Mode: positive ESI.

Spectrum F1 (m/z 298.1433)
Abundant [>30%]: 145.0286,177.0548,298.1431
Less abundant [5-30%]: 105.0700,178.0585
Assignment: Ion formula C18H20NO3+; adduct and structure open. Class: Cinnamic acids and derivatives. Confidence 1.00. Retention time: 2.9 min.
Peaks: 298.1431 C18H20NO3+ (precursor); 177.0548 C10H9O3+; 145.0286 C9H5O2+; 105.0700 C8H9+

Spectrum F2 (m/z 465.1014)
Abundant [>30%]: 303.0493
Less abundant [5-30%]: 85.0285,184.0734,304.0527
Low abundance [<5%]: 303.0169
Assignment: Ion formula C21H21O12+; adduct and structure open. Confidence 1.00. Retention time: 2.5 min.
Peaks: 303.0493 C15H11O7+; 184.0734 C9H12O4+•; 85.0285 C4H5O2+

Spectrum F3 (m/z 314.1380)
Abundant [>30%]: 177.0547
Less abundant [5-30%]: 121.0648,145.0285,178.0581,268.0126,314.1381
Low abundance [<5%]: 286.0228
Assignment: feruloyltyramine, C18H19NO4, [M+H]+, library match (level 2). SMILES COc1cc(C=CC(=O)NCCc2ccc(O)cc2)ccc1O A positional isomer or stereoisomer could give the same spectrum. Belongs to Benzenoids > Phenols. Retention time: 2.4 min.
Peaks: 314.1381 C18H20NO4+ (precursor); 177.0547 C10H9O3+ feruloyl acylium; 145.0285 C9H5O2+; 121.0648 C8H9O+ from *CCc1ccc(O)cc1

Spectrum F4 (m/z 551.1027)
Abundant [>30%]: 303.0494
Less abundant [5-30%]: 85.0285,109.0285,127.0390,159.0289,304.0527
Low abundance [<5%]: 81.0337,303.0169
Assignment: Likely formula C24H22O15 ([M+H]+, ion C24H23O15+). Class: Flavonoids. Confidence 0.97. Retention time: 2.7 min.
Peaks: 303.0494 C15H11O7+; 159.0289 C6H7O5+; 127.0390 C6H7O3+; 109.0285 C6H5O2+; 85.0285 C4H5O2+; 81.0337 C5H5O+

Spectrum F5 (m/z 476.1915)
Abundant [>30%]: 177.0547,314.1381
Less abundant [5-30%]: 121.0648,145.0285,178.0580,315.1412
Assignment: Likely formula C24H29NO9 ([M+H]+, ion C24H30NO9+). Class: Organooxygen compounds. Confidence 0.99. Retention time: 2.4 min.
Structure candidates for C24H29NO9 [M+H]+, most likely first: COc1cc(C=CC(=O)NCCc2ccc(O)cc2)ccc1OC1OC(CO)C(O)C(O)C1O 0.47; N-feruloyl tyramine-4-O-glucoside, COc1cc(C=CC(=O)NCCc2ccc(OC3OC(CO)C(O)C(O)C3O)cc2)ccc1O 0.30; not listed 0.23
Peaks: 314.1381 C18H20NO4+; 177.0547 C10H9O3+; 145.0285 C9H5O2+; 121.0648 C8H9O+

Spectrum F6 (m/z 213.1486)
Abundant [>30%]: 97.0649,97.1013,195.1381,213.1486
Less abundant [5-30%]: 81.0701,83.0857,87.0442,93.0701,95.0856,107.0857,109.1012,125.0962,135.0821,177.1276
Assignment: Ion formula C12H21O3+; adduct and structure open. Confidence 1.00. Retention time: 2.9 min.
Peaks: 213.1486 C12H21O3+ (precursor); 195.1381 C12H19O2+ (loss of H2O); 177.1276 C12H17O+ (loss of 2 H2O); 125.0962 C8H13O+ (loss of C4H8O2); 109.1012 C8H13+; 107.0857 C8H11+; 97.1013 C7H13+; 97.0649 C6H9O+; 95.0856 C7H11+; 93.0701 C7H9+; 87.0442 C4H7O2+; 83.0857 C6H11+; 81.0701 C6H9+

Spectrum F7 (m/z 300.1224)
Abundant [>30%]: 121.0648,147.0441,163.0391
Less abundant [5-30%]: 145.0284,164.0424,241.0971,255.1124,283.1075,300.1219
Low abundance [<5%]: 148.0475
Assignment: Level 3: C17H17NO4 | [M+H]+ | n-trans-caffeoyltyramine or isomer | C(CNC(=O)C=Cc1ccc(O)c(O)c1)c1ccc(O)cc1. Compound class: Phenylpropanoids and polyketides / Cinnamic acids and derivatives. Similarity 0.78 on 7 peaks. Retention time: 2.8 min.
Peaks: 300.1219 C17H18NO4+ (precursor); 163.0391 C9H7O3+; 145.0284 C9H5O2+; 121.0648 C8H9O+

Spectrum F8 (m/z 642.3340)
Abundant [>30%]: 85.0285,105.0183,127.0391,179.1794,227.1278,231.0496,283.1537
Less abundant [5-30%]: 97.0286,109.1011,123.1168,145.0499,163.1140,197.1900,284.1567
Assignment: Likely formula C28H48O15 ([M+NH4]+, ion C28H52NO15+). Class: Prenol lipids. Confidence 0.96. Retention time: 2.5 min.
Peaks: 283.1537 C15H23O5+; 231.0496 C9H11O7+; 227.1278 C12H19O4+; 197.1900 C13H25O+; 179.1794 C13H23+; 145.0499 C6H9O4+; 127.0391 C6H7O3+; 123.1168 C9H15+; 109.1011 C8H13+; 105.0183 C3H5O4+; 97.0286 C5H5O2+; 85.0285 C4H5O2+

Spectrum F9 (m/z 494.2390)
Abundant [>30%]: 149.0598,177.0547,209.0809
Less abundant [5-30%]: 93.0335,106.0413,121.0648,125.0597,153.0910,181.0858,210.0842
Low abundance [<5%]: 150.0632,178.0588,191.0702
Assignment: Likely formula C25H32O9 ([M+NH4]+, ion C25H36NO9+). Confidence 0.99. Retention time: 2.8 min.
Structure candidates for C25H32O9 [M+NH4]+, most likely first: COc1cc(C(OC(C)=O)C(C)Oc2c(OC)cc(C=CCO)cc2OC)cc(OC)c1OC 0.12; not listed 0.88
Peaks: 209.0809 C11H13O4+; 191.0702 C11H11O3+; 181.0858 C10H13O3+; 177.0547 C10H9O3+; 153.0910 C9H13O2+; 149.0598 C9H9O2+; 125.0597 C7H9O2+; 121.0648 C8H9O+; 93.0335 C6H5O+

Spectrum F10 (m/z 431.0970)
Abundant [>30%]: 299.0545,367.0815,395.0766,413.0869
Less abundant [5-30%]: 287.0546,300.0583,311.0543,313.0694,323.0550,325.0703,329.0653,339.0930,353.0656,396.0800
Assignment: Ion formula C21H19O10+; adduct and structure open. Class: Flavonoids. Confidence 0.99. Retention time: 2.9 min.
Peaks: 413.0869 C21H17O9+ (loss of H2O); 395.0766 C21H15O8+ (loss of 2 H2O); 367.0815 C20H15O7+ (loss of CH2O2 + H2O); 353.0656 C19H13O7+ (loss of C2H6O3); 329.0653 C17H13O7+; 325.0703 C18H13O6+; 323.0550 C18H11O6+; 313.0694 C17H13O6+; 311.0543 C17H11O6+; 299.0545 C16H11O6+; 287.0546 C15H11O6+

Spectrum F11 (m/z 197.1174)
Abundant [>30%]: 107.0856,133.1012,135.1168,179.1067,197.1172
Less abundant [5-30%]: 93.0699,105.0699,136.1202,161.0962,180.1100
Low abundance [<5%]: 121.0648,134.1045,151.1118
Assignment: [M+H]+ of Loliolide (C11H16O3); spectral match. CC1(C)CC(O)CC2(C)OC(=O)C=C12. Belongs to Benzofurans. Retention time: 2.5 min.
Peaks: 197.1172 C11H17O3+ (precursor); 179.1067 C11H15O2+ (loss of H2O); 161.0962 C11H13O+ (loss of 2 H2O); 151.1118 C10H15O+ (loss of CH2O2); 135.1168 C10H15+ (loss of CH2O3); 133.1012 C10H13+ (loss of CH2O2 + H2O); 121.0648 C8H9O+ (loss of C3H8O2); 107.0856 C8H11+ (loss of C3H6O3); 105.0699 C8H9+ (loss of C3H8O3); 93.0699 C7H9+

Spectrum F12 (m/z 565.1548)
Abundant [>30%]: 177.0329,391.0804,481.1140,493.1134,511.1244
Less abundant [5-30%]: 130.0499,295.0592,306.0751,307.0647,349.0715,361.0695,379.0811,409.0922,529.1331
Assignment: O=c1cc(-c2ccc(O)cc2)oc2c(C3OC(CO)C(O)C(O)C3O)c(O)c(C3OC(CO)C(O)C3O)c(O)c12 or a close isomer (C26H28O14, [M+H]+). Confidence 0.90. Retention time: 2.6 min.
Structure candidates for C26H28O14 [M+H]+, most likely first: Schaftoside, O=c1cc(-c2ccc(O)cc2)oc2c(C3OCC(O)C(O)C3O)c(O)c(C3OC(CO)C(O)C(O)C3O)c(O)c12 0.09; Isoschaftoside, O=c1cc(-c2ccc(O)cc2)oc2c(C3OC(CO)C(O)C(O)C3O)c(O)c(C3OCC(O)C(O)C3O)c(O)c12 0.08; O=c1cc(-c2ccc(O)cc2)oc2c(C3OC(CO)C(O)C(O)C3O)c(O)c(C3OC(CO)C(O)C3O)c(O)c12 0.04; not listed 0.79
Peaks: 529.1331 C26H25O12+ (loss of 2 H2O); 511.1244 C26H23O11+ (loss of 3 H2O); 493.1134 C26H21O10+ (loss of H8O4); 481.1140 C25H21O10+ (loss of CH8O4); 307.0647 C11H15O10+; 306.0751 C15H14O7+•; 295.0592 C17H11O5+

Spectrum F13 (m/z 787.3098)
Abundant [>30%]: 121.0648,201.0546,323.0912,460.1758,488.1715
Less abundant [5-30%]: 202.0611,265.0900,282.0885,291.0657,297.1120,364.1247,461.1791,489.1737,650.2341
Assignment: Likely formula C42H46N2O13 ([M+H]+, ion C42H47N2O13+). Class: Lignan glycosides. Confidence 0.91. Retention time: 2.9 min.
Peaks: 650.2341 C35H38O12+•; 488.1715 C28H26NO7+; 460.1758 C27H26NO6+; 364.1247 C14H22NO10+; 323.0912 C19H15O5+; 297.1120 C18H17O4+; 282.0885 C17H14O4+•; 265.0900 C20H11N+•; 201.0546 C12H9O3+; 121.0648 C8H9O+

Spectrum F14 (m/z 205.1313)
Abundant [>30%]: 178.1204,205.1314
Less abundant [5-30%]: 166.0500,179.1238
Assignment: Ion formula C10H18N2NaO+; adduct and structure open. Confidence 0.94. Retention time: 2.9 min.
Peaks: 205.1314 C10H18N2NaO+ (precursor); 178.1204 C9H17NNaO+ (loss of HCN)

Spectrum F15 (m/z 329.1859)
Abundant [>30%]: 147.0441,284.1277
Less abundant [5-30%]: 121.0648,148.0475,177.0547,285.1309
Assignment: Ion formula C19H25N2O3+; adduct and structure open. Confidence 0.99. Retention time: 2.9 min.
Peaks: 284.1277 C17H18NO3+ (loss of C2H7N); 177.0547 C10H9O3+; 147.0441 C9H7O2+; 121.0648 C8H9O+

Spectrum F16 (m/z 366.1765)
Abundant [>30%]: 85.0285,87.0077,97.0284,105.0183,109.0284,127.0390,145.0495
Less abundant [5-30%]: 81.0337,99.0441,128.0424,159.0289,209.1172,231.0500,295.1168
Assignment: Likely formula C15H24O9 ([M+NH4]+, ion C15H28NO9+). Confidence 0.99. Retention time: 2.7 min.
Structure candidates for C15H24O9 [M+NH4]+, most likely first: CCC=CCCOC1OC(COC(=O)CC(=O)O)C(O)C(O)C1O 0.43; not listed 0.57
Peaks: 295.1168 C15H19O6+ (loss of H9NO3); 209.1172 C12H17O3+; 159.0289 C6H7O5+; 145.0495 C6H9O4+; 127.0390 C6H7O3+; 109.0284 C6H5O2+; 105.0183 C3H5O4+; 99.0441 C5H7O2+; 97.0284 C5H5O2+; 87.0077 C3H3O3+; 85.0285 C4H5O2+; 81.0337 C5H5O+

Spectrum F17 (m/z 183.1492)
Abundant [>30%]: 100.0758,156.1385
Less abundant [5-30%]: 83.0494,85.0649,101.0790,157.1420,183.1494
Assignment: Likely formula C10H18N2O ([M+H]+, ion C10H19N2O+). Confidence 0.98. Retention time: 2.9 min.
Peaks: 183.1494 C10H19N2O+ (precursor); 156.1385 C9H18NO+ (loss of HCN); 100.0758 C5H10NO+ (loss of C5H9N); 85.0649 C5H9O+ (loss of C5H10N2); 83.0494 C5H7O+

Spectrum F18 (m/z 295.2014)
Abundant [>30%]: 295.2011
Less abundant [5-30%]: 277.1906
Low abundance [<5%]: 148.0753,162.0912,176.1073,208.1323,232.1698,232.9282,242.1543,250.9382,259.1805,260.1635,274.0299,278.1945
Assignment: Ion C16H27N2O3+; neutral C16H26N2O3, RDBE 5; structure open. Retention time: 2.5 min.
Peaks: 295.2011 C16H27N2O3+ (precursor); 277.1906 C16H25N2O2+ (loss of H2O); 260.1635 C16H22NO2+ (loss of H2O + NH3); 259.1805 C16H23N2O+ (loss of 2 H2O); 242.1543 C16H20NO+ (loss of 2 H2O + NH3); 232.1698 C15H22NO+ (loss of CH5NO2); 208.1323 C12H18NO2+ (loss of C4H9NO); 176.1073 C11H14NO+; 162.0912 C10H12NO+; 148.0753 C9H10NO+

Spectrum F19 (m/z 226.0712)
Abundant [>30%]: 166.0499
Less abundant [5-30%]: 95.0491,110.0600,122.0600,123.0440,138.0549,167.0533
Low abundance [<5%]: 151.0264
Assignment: Ion formula C10H12NO5+; adduct and structure open. Confidence 1.00. Retention time: 2.4 min.
Peaks: 166.0499 C8H8NO3+ (loss of C2H4O2); 138.0549 C7H8NO2+ (loss of C3H4O3); 123.0440 C7H7O2+; 122.0600 C7H8NO+; 110.0600 C6H8NO+; 95.0491 C6H7O+

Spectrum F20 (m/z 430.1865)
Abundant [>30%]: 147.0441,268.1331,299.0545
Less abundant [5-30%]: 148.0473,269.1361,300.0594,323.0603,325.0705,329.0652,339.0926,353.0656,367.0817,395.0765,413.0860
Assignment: Ion formula C23H28NO7+; adduct and structure open. Confidence 0.90. Retention time: 2.9 min.
Peaks: 329.0652 C17H13O7+; 299.0545 C16H11O6+; 268.1331 C17H18NO2+; 147.0441 C9H7O2+

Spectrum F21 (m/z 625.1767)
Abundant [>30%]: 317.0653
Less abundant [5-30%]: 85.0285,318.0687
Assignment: Level 2: isorhamnetin-3-O-rutinoside | C28H32O16 | [M+H]+ | COc1cc(-c2oc3cc(O)cc(O)c3c(=O)c2OC2OC(COC3OC(C)C(O)C(O)C3O)C(O)C(O)C2O)ccc1O The spectrum does not separate it from Isorhamnetin 3-O-neohesperidoside (COc1cc(-c2oc3cc(O)cc(O)c3c(=O)c2OC2OC(CO)C(O)C(O)C2OC2OC(C)C(O)C(O)C2O)ccc1O). Class: Flavonoids. Retention time: 2.7 min.
Peaks: 317.0653 C16H13O7+; 85.0285 C4H5O2+

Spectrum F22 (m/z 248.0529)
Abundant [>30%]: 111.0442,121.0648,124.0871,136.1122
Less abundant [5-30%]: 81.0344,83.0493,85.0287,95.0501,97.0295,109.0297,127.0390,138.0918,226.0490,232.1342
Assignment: Likely formula C10H11NO5 ([M+Na]+, ion C10H11NNaO5+). This ion alone may not settle the call. Confidence 0.91. Retention time: 2.6 min.
Peaks: 127.0390 C6H7O3+; 121.0648 C8H9O+; 111.0442 C6H7O2+; 95.0501 C6H7O+; 85.0287 C4H5O2+; 83.0493 C5H7O+; 81.0344 C5H5O+

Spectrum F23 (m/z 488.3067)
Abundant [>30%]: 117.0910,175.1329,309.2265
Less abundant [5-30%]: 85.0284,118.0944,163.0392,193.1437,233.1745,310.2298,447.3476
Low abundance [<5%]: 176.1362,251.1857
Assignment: Likely formula C21H42O11 ([M+NH4]+, ion C21H46NO11+). Confidence 0.99. Retention time: 2.5 min.
Structure candidates for C21H42O11 [M+NH4]+, most likely first: CC(O)COC(C)COC(C)COC(C)COC(C)COC1OC(CO)C(O)C(O)C1O (in silico) 0.07; CC(CO)OCC(C)OCC(C)OCC(C)OCC(C)OC1OC(CO)C(O)C(O)C1O (in silico) 0.06; not listed 0.87
Peaks: 309.2265 C15H33O6+; 251.1857 C12H27O5+; 233.1745 C12H25O4+; 193.1437 C9H21O4+; 175.1329 C9H19O3+; 163.0392 C9H7O3+; 117.0910 C6H13O2+; 85.0284 C4H5O2+

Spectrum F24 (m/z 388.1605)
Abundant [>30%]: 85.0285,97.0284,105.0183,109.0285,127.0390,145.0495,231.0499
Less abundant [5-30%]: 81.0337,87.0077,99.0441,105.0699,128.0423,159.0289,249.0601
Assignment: Likely formula C17H22O9 ([M+NH4]+, ion C17H26NO9+). Class: Organooxygen compounds. Confidence 0.99. Retention time: 2.7 min.
Structure candidates for C17H22O9 [M+NH4]+, most likely first: O=C(O)CC(=O)OCC1OC(OCCc2ccccc2)C(O)C(O)C1O (in silico) 0.15; not listed 0.85
Peaks: 249.0601 C9H13O8+; 231.0499 C9H11O7+; 159.0289 C6H7O5+; 145.0495 C6H9O4+; 127.0390 C6H7O3+; 109.0285 C6H5O2+; 105.0699 C8H9+; 105.0183 C3H5O4+; 99.0441 C5H7O2+; 97.0284 C5H5O2+; 87.0077 C3H3O3+; 85.0285 C4H5O2+; 81.0337 C5H5O+

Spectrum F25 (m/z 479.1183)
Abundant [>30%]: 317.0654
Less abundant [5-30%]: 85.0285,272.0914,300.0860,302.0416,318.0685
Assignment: Isorhamnetin-3-O-glucoside, C22H22O12, [M+H]+, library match (level 2). SMILES COc1cc(-c2oc3cc(O)cc(O)c3c(=O)c2OC2OC(CO)C(O)C(O)C2O)ccc1O Regioisomers cannot be ruled out by MS2. Belongs to Phenylpropanoids and polyketides > Flavonoids. Retention time: 2.8 min.
Peaks: 317.0654 C16H13O7+; 85.0285 C4H5O2+

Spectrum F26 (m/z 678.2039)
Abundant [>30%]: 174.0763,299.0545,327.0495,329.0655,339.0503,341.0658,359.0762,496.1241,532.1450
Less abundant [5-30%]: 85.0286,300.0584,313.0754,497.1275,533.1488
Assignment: Likely formula C31H35NO16 ([M+H]+, ion C31H36NO16+). Confidence 0.92. Retention time: 2.9 min.
Peaks: 532.1450 C25H26NO12+; 496.1241 C25H22NO10+; 359.0762 C18H15O8+; 341.0658 C18H13O7+; 339.0503 C18H11O7+; 329.0655 C17H13O7+; 327.0495 C17H11O7+; 313.0754 C10H17O11+; 299.0545 C16H11O6+; 174.0763 C7H12NO4+; 85.0286 C4H5O2+

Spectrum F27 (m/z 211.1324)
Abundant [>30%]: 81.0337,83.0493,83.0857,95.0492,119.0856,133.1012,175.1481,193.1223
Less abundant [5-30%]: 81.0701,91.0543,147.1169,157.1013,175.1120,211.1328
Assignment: Ion formula C12H19O3+; adduct and structure open. Confidence 1.00. Retention time: 2.9 min.
Peaks: 211.1328 C12H19O3+ (precursor); 193.1223 C12H17O2+ (loss of H2O); 175.1120 C12H15O+ (loss of 2 H2O); 157.1013 C12H13+ (loss of 3 H2O); 147.1169 C11H15+ (loss of CH2O2 + H2O); 133.1012 C10H13+ (loss of C2H6O3); 119.0856 C9H11+ (loss of C3H8O3); 95.0492 C6H7O+; 91.0543 C7H7+; 83.0857 C6H11+; 83.0493 C5H7O+; 81.0701 C6H9+; 81.0337 C5H5O+

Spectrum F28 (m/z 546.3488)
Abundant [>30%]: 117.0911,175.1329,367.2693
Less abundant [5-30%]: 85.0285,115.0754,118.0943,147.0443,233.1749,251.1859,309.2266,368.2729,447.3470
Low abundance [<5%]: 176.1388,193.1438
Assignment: Likely formula C24H48O12 ([M+NH4]+, ion C24H52NO12+). Confidence 0.96. Retention time: 2.8 min.
Structure candidates for C24H48O12 [M+NH4]+, most likely first: CC(CO)OCC(C)OCC(C)OCC(C)OCC(C)OCC(C)OC1OC(CO)C(O)C(O)C1O (in silico) 0.08; CC(O)COC(C)COC(C)COC(C)COC(C)COC(C)COC1OC(CO)C(O)C(O)C1O (in silico) 0.08; not listed 0.84
Peaks: 367.2693 C18H39O7+; 309.2266 C15H33O6+; 251.1859 C12H27O5+; 233.1749 C12H25O4+; 193.1438 C9H21O4+; 175.1329 C9H19O3+; 147.0443 C9H7O2+; 117.0911 C6H13O2+; 115.0754 C6H11O2+; 85.0285 C4H5O2+

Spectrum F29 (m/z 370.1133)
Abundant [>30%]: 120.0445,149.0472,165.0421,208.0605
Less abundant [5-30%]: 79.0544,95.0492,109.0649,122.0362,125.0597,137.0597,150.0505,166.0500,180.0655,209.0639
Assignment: Ion formula probably C16H20NO9+. Confidence 0.89. Retention time: 2.4 min.
Peaks: 208.0605 C10H10NO4+; 180.0655 C9H10NO3+; 166.0500 C8H8NO3+; 165.0421 C8H7NO3+•; 149.0472 C8H7NO2+•; 137.0597 C8H9O2+; 125.0597 C7H9O2+; 120.0445 C7H6NO+; 109.0649 C7H9O+; 95.0492 C6H7O+; 79.0544 C6H7+

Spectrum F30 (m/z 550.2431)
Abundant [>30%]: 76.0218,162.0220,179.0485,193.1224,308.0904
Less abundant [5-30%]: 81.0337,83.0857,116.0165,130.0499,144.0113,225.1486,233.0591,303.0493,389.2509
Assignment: Likely formula C23H39N3O10S ([M+H]+, ion C23H40N3O10S+). Class: Carboxylic acids and derivatives. Confidence 0.94. Retention time: 2.8 min.
Peaks: 308.0904 C10H18N3O6S+; 303.0493 C7H15N2O9S+; 225.1486 C13H21O3+; 193.1224 C12H17O2+; 162.0220 C5H8NO3S+; 144.0113 C5H6NO2S+; 130.0499 C5H8NO3+; 116.0165 C4H6NOS+; 83.0857 C6H11+; 81.0337 C5H5O+; 76.0218 C2H6NS+

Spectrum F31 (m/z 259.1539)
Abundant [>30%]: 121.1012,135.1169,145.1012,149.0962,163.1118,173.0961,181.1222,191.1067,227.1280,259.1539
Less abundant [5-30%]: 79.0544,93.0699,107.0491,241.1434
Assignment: Likely formula C13H22O5 ([M+H]+, ion C13H23O5+). Confidence 0.99. Retention time: 2.8 min.
Peaks: 259.1539 C13H23O5+ (precursor); 241.1434 C13H21O4+ (loss of H2O); 227.1280 C12H19O4+ (loss of CH4O); 191.1067 C12H15O2+ (loss of CH8O3); 181.1222 C11H17O2+ (loss of C2H6O3); 173.0961 C12H13O+ (loss of CH10O4); 163.1118 C11H15O+ (loss of C2H8O4); 149.0962 C10H13O+; 145.1012 C11H13+; 135.1169 C10H15+; 107.0491 C7H7O+; 93.0699 C7H9+; 79.0544 C6H7+

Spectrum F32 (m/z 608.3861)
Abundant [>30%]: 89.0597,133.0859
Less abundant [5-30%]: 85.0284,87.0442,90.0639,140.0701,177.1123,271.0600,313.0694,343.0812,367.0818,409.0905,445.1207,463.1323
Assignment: HO-PEG13-OH, OCCOCCOCCOCCOCCOCCOCCOCCOCCOCCOCCOCCOCCO; C26H54O14, [M+NH4]+. No standard was run. Class: Organooxygen compounds. Confidence 0.92. Retention time: 2.5 min.
Structure candidates for C26H54O14 [M+NH4]+, most likely first: HO-PEG13-OH, OCCOCCOCCOCCOCCOCCOCCOCCOCCOCCOCCOCCOCCO 0.92; not listed 0.08
Peaks: 177.1123 C8H17O4+ from *CCOCCOCCOCCO; 133.0859 C6H13O3+ from *CCOCCOCCO; 89.0597 C4H9O2+ from *CCOCCO; 87.0442 C4H7O2+; 85.0284 C4H5O2+

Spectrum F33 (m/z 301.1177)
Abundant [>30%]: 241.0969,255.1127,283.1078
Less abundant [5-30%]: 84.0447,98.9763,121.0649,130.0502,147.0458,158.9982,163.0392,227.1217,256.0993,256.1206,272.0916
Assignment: Ion formula C16H17N2O4+; adduct and structure open. Confidence 0.96. Retention time: 2.7 min.
Peaks: 283.1078 C16H15N2O3+ (loss of H2O); 272.0916 C15H14NO4+ (loss of CH3N); 256.1206 C15H16N2O2+•; 255.1127 C15H15N2O2+ (loss of CH2O2); 241.0969 C14H13N2O2+ (loss of C2H4O2); 163.0392 C9H7O3+; 130.0502 C5H8NO3+; 121.0649 C8H9O+; 84.0447 C4H6NO+

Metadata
Organism: Zea mays with Bacillus subtilis
Mass spectrometer: Q-Exactive
Preparation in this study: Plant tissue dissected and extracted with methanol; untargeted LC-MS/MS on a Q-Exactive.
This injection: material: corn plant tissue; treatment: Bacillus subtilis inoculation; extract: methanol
Title: Corn-Bacillus Interaction V
Keywords: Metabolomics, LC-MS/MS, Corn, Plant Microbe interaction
